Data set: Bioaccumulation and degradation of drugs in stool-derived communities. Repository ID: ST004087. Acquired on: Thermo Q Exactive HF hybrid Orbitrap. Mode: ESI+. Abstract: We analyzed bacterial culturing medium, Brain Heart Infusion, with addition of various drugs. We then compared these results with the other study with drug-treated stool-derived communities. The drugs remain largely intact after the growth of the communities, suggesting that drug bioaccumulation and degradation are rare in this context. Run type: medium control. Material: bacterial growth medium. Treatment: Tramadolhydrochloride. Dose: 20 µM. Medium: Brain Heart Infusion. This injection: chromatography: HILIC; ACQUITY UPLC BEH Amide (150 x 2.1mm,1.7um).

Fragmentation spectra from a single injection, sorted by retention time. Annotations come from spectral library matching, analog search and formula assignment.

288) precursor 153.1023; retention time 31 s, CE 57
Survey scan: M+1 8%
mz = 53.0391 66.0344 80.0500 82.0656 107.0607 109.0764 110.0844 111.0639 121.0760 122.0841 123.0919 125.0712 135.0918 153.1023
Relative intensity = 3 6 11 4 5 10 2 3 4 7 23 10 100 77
ann = - [C4H4N+ (C4H9NO lost)] [C5H6N+ (C3H7NO lost)] - [C6H7N2+ (C2H6O lost)] [C6H9N2+ (C2H4O lost)] - - - - [C7H11N2+ (CH2O lost)] [C6H9N2O+ (C2H4 lost)] [C8H11N2+ (H2O lost)] [C8H13N2O+ (precursor)]
Annotation: Ion formula C8H13N2O+; adduct and structure open. Likely class: Diazines.

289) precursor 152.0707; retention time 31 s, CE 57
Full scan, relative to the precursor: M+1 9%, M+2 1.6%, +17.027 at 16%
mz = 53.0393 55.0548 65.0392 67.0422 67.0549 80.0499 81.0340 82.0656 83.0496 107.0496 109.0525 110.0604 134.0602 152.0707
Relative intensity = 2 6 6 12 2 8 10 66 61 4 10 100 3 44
ann = - [C4H7+ (C4H3NO2 lost)] [C5H5+ (C3H5NO2 lost)] - - [C5H6N+ (C3H4O2 lost)] [C5H5O+ (C3H5NO lost)] [C5H8N+ (C3H2O2 lost)] [C5H7O+ (C3H3NO lost)] - [C6H7NO+•] [C6H8NO+ (C2H2O lost)] - [C8H10NO2+ (precursor)]
Annotation: Ion formula C8H10NO2+; adduct and structure open. Likely class: Furans.

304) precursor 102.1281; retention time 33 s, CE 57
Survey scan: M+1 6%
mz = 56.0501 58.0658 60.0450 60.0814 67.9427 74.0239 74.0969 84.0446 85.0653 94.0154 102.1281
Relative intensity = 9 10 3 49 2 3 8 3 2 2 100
ann = - [C3H8N+ (C3H8 lost)] - [C3H10N+ (C3H6 lost)] - - [C4H12N+ (C2H4 lost)] - - - [C6H16N+ (precursor)]
Annotation: Ion formula C6H16N+; adduct and structure open. Likely class: Organonitrogen compounds.

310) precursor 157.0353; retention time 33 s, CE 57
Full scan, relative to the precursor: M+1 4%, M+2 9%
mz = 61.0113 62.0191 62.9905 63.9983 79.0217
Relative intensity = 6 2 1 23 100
ann = [C2H5S+ (C2H8O2S lost)] - - - [C2H7OS+ (C2H6OS lost)]
Annotation: Ion formula C4H13O2S2+; adduct and structure open.

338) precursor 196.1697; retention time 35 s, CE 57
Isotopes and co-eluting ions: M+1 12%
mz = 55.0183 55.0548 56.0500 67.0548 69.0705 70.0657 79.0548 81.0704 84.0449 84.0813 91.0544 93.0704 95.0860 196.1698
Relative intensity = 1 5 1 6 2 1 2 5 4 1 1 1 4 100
ann = [C3H3O+] [C4H7+] [C3H6N+] [C5H7+] [C5H9+] [C4H8N+] [C6H7+] [C6H9+] [C4H6NO+] [C5H10N+] [C7H7+] [C7H9+] [C7H11+] [C12H22NO+ (precursor)]
Annotation: Ion formula C12H22NO+; adduct and structure open.

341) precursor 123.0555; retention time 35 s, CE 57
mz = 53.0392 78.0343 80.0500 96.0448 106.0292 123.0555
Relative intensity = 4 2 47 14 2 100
ann = [C4H5+ (C2H2N2O lost)] [C5H4N+ (CH3NO lost)] [C5H6N+ (HNCO lost)] [C5H6NO+ (HCN lost)] [C6H4NO+ (NH3 lost)] [C6H7N2O+ (precursor)]
Annotation: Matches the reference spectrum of Nicotinamide. Formula C6H6N2O, ion [M+H]+, structure NC(=O)c1cccnc1. Class: Organoheterocyclic compounds > Pyridines and derivatives.

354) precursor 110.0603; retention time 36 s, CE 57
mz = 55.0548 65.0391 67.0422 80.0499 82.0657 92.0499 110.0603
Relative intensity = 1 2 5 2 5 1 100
ann = [C4H7+ (C2HNO lost)] [C5H5+ (CH3NO lost)] - [C5H6N+ (CH2O lost)] [C5H8N+ (CO lost)] [C6H6N+ (H2O lost)] [C6H8NO+ (precursor)]
Annotation: Likely formula C6H7NO ([M+H]+, ion C6H8NO+). Likely class: Pyridines and derivatives.
Ranked candidates for C6H7NO [M+H]+: 28% 3-Hydroxy-2-methylpyridine, Cc1ncccc1O; 4% 6-Methyl-3-hydroxypyridine, Cc1ccc(O)cn1; 68% not listed

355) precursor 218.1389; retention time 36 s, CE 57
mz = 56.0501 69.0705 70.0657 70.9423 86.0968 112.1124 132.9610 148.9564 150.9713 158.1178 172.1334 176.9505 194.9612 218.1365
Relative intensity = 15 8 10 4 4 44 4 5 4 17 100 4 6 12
ann = [C3H6N+] [C5H9+] [C4H8N+] - - [C7H14N+] - - - [C8H16NO2+ (C2H4O2 lost)] [C9H18NO2+ (CH2O2 lost)] - - -
Annotation: Ion formula C10H20NO4+; adduct and structure open. Likely class: Carboxylic acids and derivatives.

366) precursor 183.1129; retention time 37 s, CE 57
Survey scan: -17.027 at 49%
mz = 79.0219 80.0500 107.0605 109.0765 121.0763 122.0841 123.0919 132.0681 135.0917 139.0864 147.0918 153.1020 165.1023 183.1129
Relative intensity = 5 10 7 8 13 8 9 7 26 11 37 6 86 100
ann = - [C5H6N+] [C6H7N2+ (C3H8O2 lost)] [C6H9N2+ (C3H6O2 lost)] [C7H9N2+ (C2H6O2 lost)] - [C7H11N2+ (C2H4O2 lost)] - [C8H11N2+ (CH4O2 lost)] [C7H11N2O+ (C2H4O lost)] [C9H11N2+ (2 H2O lost)] [C8H13N2O+ (CH2O lost)] [C9H13N2O+ (H2O lost)] [C9H15N2O2+ (precursor)]
Annotation: Likely formula C9H14N2O2 ([M+H]+, ion C9H15N2O2+). Likely class: Diazines.

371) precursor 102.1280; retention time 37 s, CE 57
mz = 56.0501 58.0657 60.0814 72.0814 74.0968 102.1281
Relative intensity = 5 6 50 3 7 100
ann = - [C3H8N+ (C3H8 lost)] [C3H10N+ (C3H6 lost)] [C4H10N+ (C2H6 lost)] [C4H12N+ (C2H4 lost)] [C6H16N+ (precursor)]
Annotation: Ion formula C6H16N+; adduct and structure open. Likely class: Organonitrogen compounds.

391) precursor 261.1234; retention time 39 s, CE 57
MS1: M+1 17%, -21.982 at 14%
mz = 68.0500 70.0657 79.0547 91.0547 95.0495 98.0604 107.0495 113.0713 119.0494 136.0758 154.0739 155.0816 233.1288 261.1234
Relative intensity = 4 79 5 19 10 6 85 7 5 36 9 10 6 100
ann = - [C4H8N+ pyrrolinium (proline/pyrrolidine immonium)] [C6H7+] [C7H7+ benzyl/tropylium] [C6H7O+ (piece *c1ccc(O)cc1)] [C5H8NO+] [C7H7O+ hydroxybenzyl] [C5H9N2O+] [C8H7O+] [C8H10NO+ tyrosine immonium] [C7H10N2O2+•] [C7H11N2O2+ (piece *C1N=C(O)C2CCCN2C1=O)] [C13H17N2O2+ (CO lost)] [C14H17N2O3+ (precursor)]
Annotation: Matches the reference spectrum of cyclo(tyrosyl-prolyl). Formula C14H16N2O3, ion [M+H]+, structure c1cc(CC2N=C(O)C3CCCN3C2=O)ccc1O. (Organic acids and derivatives / Carboxylic acids and derivatives)

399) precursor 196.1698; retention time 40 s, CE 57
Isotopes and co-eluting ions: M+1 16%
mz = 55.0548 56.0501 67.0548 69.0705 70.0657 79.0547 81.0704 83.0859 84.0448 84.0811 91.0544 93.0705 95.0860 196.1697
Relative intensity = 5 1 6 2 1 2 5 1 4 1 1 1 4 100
ann = [C4H7+] [C3H6N+] [C5H7+] [C5H9+] [C4H8N+] [C6H7+] [C6H9+] [C6H11+] [C4H6NO+] [C5H10N+] [C7H7+] [C7H9+] [C7H11+] [C12H22NO+ (precursor)]
Annotation: Likely formula C12H21NO ([M+H]+, ion C12H22NO+).
Ranked candidates for C12H21NO [M+H]+: 16% 5-[(E)-oct-1-enyl]pyrrolidin-2-one, CCCCCCC=CC1CCC(=O)N1; 84% not listed

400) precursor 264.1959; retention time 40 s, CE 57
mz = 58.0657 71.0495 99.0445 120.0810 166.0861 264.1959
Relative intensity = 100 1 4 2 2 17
ann = [C3H8N+] - - - - [C16H26NO2+ (precursor)]
Annotation: Ion formula C16H26NO2+; adduct and structure open.

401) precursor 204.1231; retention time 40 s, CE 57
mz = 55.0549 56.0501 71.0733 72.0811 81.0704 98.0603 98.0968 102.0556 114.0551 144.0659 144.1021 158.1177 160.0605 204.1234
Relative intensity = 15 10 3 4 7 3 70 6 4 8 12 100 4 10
ann = - [C3H6N+] - - - [C5H8NO+] [C6H12N+] [C4H8NO2+] - [C6H10NO3+ (C3H8O lost)] [C7H14NO2+ (C2H4O2 lost)] [C8H16NO2+ (CH2O2 lost)] - [C9H18NO4+ (precursor)]
Annotation: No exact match. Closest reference: a known compound, CCCCNC(CO)C(=O)O ([M+H]+ 162.1125), shifted by +42.0106 (+C2H2O). Ion C9H18NO4+, neutral C9H17NO4. Treat the relationship as a lead only.

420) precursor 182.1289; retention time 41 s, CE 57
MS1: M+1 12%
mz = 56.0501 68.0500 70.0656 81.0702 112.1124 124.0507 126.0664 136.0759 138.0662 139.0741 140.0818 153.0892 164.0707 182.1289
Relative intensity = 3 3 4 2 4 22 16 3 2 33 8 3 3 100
ann = [C3H6N+] [C4H6N+] [C4H8N+] [C6H9+] [C7H14N+ (C2H2N2O lost)] [C5H6N3O+ (C4H10 lost)] [C5H8N3O+ (C4H8 lost)] [C8H10NO+ (CH6N2 lost)] [C6H8N3O+ (C3H8 lost)] [C6H9N3O+•] [C6H10N3O+ (C3H6 lost)] - - [C9H16N3O+ (precursor)]
Annotation: Likely formula C9H15N3O ([M+H]+, ion C9H16N3O+).

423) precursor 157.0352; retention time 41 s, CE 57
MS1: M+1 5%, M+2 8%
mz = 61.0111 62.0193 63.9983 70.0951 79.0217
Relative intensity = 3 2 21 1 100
ann = - - - - [C2H7OS+ (C2H6OS lost)]
Annotation: Ion formula C4H13O2S2+; adduct and structure open.

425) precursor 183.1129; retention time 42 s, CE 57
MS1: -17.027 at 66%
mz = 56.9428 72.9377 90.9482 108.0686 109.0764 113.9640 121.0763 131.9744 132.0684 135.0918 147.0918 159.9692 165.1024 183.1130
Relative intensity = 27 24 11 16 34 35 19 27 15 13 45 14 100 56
ann = - - - [C6H8N2+•] [C6H9N2+ (C3H6O2 lost)] - [C7H9N2+ (C2H6O2 lost)] - [C8H8N2+•] [C8H11N2+ (CH4O2 lost)] [C9H11N2+ (2 H2O lost)] - [C9H13N2O+ (H2O lost)] [C9H15N2O2+ (precursor)]
Annotation: Ion formula C9H15N2O2+; adduct and structure open.

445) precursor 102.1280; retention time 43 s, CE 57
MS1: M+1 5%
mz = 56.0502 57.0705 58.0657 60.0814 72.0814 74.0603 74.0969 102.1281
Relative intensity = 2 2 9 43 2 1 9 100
ann = - [C4H9+ (C2H7N lost)] [C3H8N+ (C3H8 lost)] [C3H10N+ (C3H6 lost)] [C4H10N+ (C2H6 lost)] - [C4H12N+ (C2H4 lost)] [C6H16N+ (precursor)]
Annotation: Ion formula C6H16N+; adduct and structure open. Likely class: Organonitrogen compounds.

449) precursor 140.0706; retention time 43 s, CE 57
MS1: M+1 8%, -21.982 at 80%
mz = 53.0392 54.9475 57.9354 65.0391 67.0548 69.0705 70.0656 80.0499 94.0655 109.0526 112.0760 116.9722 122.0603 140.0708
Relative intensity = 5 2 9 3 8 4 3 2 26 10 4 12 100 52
ann = [C4H5+ (C3H5NO2 lost)] - - - [C5H7+ (C2H3NO2 lost)] - - - [C6H8N+ (CH2O2 lost)] - - - [C7H8NO+ (H2O lost)] [C7H10NO2+ (precursor)]
Annotation: Ion formula C7H10NO2+; adduct and structure open. Likely class: Pyridines and derivatives.

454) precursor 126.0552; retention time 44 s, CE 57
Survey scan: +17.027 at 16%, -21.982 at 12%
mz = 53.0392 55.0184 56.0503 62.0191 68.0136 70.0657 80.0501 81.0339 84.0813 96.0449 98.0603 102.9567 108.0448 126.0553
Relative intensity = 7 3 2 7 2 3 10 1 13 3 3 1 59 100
ann = [C4H5+ (C2H3NO2 lost)] [C3H3O+ (C3H5NO lost)] - - - [C4H8N+ (C2O2 lost)] [C5H6N+ (CH2O2 lost)] - - [C5H6NO+ (CH2O lost)] [C5H8NO+ (CO lost)] - [C6H6NO+ (H2O lost)] [C6H8NO2+ (precursor)]
Annotation: Likely formula C6H7NO2 ([M+H]+, ion C6H8NO2+). Likely class: Pyridines and derivatives.

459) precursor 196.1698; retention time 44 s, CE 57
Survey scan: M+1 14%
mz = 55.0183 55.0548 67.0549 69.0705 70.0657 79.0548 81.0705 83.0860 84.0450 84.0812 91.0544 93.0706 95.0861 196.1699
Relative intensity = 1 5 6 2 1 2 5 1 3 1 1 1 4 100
ann = [C3H3O+] [C4H7+] [C5H7+] [C5H9+] [C4H8N+] [C6H7+] [C6H9+] [C6H11+] [C4H6NO+] [C5H10N+] [C7H7+] [C7H9+] [C7H11+] [C12H22NO+ (precursor)]
Annotation: Likely formula C12H21NO ([M+H]+, ion C12H22NO+).
Ranked candidates for C12H21NO [M+H]+: 16% 5-[(E)-oct-1-enyl]pyrrolidin-2-one, CCCCCCC=CC1CCC(=O)N1; 84% not listed

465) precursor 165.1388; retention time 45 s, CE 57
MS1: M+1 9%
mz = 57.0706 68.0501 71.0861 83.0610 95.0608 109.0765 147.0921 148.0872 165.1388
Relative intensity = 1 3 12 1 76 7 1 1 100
ann = - - [C5H11+ (C5H6N2 lost)] - [C5H7N2+ (C5H10 lost)] [C6H9N2+ (C4H8 lost)] - - [C10H17N2+ (precursor)]
Annotation: Ion formula C10H17N2+; adduct and structure open.

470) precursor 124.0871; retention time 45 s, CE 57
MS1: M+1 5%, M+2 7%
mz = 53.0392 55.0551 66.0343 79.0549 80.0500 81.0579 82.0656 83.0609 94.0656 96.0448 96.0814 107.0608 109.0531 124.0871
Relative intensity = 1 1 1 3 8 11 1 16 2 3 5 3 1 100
ann = [C4H5+ (C2H5N3 lost)] [C4H7+ (C2H3N3 lost)] [C4H4N+ (C2H6N2 lost)] - [C5H6N+ (CH4N2 lost)] - [C5H8N+ (CH2N2 lost)] [C4H7N2+ (C2H3N lost)] - - - [C6H7N2+ (NH3 lost)] - [C6H10N3+ (precursor)]
Annotation: Ion formula C6H10N3+; adduct and structure open. Likely class: Diazines.

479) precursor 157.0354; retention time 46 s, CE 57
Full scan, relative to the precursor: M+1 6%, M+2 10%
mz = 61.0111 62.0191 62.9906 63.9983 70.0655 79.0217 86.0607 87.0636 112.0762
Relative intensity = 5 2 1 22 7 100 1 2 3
ann = [C2H5S+ (C2H8O2S lost)] - - - - [C2H7OS+ (C2H6OS lost)] - - -
Annotation: Ion formula C4H13O2S2+; adduct and structure open.

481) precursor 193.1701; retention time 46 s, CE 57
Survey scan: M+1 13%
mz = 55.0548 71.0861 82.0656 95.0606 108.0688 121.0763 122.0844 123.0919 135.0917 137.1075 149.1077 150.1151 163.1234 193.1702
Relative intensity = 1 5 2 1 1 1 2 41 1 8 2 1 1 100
ann = - [C5H11+] [C5H8N+] - - - - [C7H11N2+ (C5H10 lost)] - [C8H13N2+ (C4H8 lost)] - - - [C12H21N2+ (precursor)]
Annotation: Ion formula C12H21N2+; adduct and structure open.

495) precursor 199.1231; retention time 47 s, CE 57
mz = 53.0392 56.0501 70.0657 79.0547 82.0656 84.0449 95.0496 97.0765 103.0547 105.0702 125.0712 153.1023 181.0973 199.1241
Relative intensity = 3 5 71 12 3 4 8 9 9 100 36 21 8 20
ann = - [C3H6N+] [C4H8N+] [C6H7+] - - - [C5H9N2+] [C8H7+ (C5H8N2 lost)] [C8H9+ (C5H6N2 lost)] - - - [C13H15N2+ (precursor)]
Annotation: Ion formula C13H15N2+; adduct and structure open.
Ranked candidates: 34% 1-[(3-methylphenyl)methyl]pyridin-1-ium-2-amine, Cc1cccc(C[n+]2ccccc2N)c1 as [M]+; 6% Cc1ccccc1C[n+]1ccccc1N as [M]+ (in silico); 3% 1-[(3-methylphenyl)methyl]pyridin-4-imine, Cc1cccc(Cn2ccc(=N)cc2)c1 as [M]+; 57% not listed

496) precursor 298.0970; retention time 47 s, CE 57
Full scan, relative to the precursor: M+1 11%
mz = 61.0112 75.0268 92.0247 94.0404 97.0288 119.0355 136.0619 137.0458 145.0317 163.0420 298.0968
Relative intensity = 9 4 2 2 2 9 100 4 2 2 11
ann = [C2H5S+] [C3H7S+] - [C4H4N3+] [C5H5O2+] [C5H3N4+] [C5H6N5+ protonated adenine] [C5H5N4O+] - - [C11H16N5O3S+ (precursor)]
Annotation: Neutral formula C11H15N5O3S ([M+H]+); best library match 5'-methylthioadenosine, SMILES C(SC)C1OC(n2cnc3c(N)ncnc32)C(O)C1O. (5-deoxyribonucleosides)

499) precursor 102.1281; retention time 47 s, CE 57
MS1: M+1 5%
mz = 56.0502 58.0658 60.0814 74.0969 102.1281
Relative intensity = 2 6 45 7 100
ann = - [C3H8N+ (C3H8 lost)] [C3H10N+ (C3H6 lost)] [C4H12N+ (C2H4 lost)] [C6H16N+ (precursor)]
Annotation: Ion formula C6H16N+; adduct and structure open. Likely class: Organonitrogen compounds.

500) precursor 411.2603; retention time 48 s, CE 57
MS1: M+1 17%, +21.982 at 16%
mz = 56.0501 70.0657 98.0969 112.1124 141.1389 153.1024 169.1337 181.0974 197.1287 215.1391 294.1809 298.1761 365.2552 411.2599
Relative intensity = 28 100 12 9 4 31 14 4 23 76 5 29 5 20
ann = [C3H6N+] [C4H8N+] [C6H12N+] [C7H14N+] [C8H17N2+] [C8H13N2O+] [C9H17N2O+] [C9H13N2O2+] [C10H17N2O2+] [C10H19N2O3+] - [C14H24N3O4+] [C19H33N4O3+ (CH2O2 lost)] [C20H35N4O5+ (precursor)]
Annotation: Likely formula C20H34N4O5 ([M+H]+, ion C20H35N4O5+). Likely class: Polypeptides.

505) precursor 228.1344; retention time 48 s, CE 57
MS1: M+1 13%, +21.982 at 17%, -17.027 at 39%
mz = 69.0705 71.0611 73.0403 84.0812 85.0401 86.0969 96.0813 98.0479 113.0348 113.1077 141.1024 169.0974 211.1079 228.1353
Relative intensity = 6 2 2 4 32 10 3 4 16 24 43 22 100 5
ann = [C5H9+] - - [C5H10N+] [C3H5N2O+] [C5H12N+] - - [C4H5N2O2+] [C6H13N2+] [C7H13N2O+ (C3H5NO2 lost)] [C8H13N2O2+ (C2H5NO lost)] [C10H15N2O3+ (NH3 lost)] [C10H18N3O3+ (precursor)]
Annotation: Likely formula C10H17N3O3 ([M+H]+, ion C10H18N3O3+). Likely class: Carboxylic acids and derivatives.
Ranked candidates for C10H17N3O3 [M+H]+: 39% Cordycedipeptide A, CCC(C)C1NC(=O)C(CC(N)=O)NC1=O; 20% CC(C)CC1NC(=O)C(CC(N)=O)NC1=O; 41% not listed

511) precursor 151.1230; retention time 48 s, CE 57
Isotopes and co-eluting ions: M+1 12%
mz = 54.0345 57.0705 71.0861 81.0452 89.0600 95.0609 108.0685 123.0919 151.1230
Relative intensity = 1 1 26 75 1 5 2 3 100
ann = - - [C5H11+ (C4H4N2 lost)] [C4H5N2+ (C5H10 lost)] - [C5H7N2+ (C4H8 lost)] - [C7H11N2+ (C2H4 lost)] [C9H15N2+ (precursor)]
Annotation: Ion formula C9H15N2+; adduct and structure open.

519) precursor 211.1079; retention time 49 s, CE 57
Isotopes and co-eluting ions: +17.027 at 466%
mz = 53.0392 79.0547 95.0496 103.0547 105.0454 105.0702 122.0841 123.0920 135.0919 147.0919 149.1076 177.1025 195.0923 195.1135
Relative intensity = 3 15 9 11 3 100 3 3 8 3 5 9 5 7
ann = - [C6H7+] [C6H7O+] [C8H7+] - [C8H9+] - - [C8H11N2+ (C2H4O3 lost)] - [C9H13N2+ (CH2O3 lost)] - - -
Annotation: Ion formula C10H15N2O3+; adduct and structure open.

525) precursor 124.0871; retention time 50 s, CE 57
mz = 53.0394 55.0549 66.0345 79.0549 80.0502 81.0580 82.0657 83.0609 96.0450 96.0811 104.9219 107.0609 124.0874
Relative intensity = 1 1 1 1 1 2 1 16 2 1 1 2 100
ann = [C4H5+ (C2H5N3 lost)] - [C4H4N+ (C2H6N2 lost)] - [C5H6N+ (CH4N2 lost)] - - [C4H7N2+ (C2H3N lost)] - - - [C6H7N2+ (NH3 lost)] [C6H10N3+ (precursor)]
Annotation: Ion formula C6H10N3+; adduct and structure open. Likely class: Diazines.
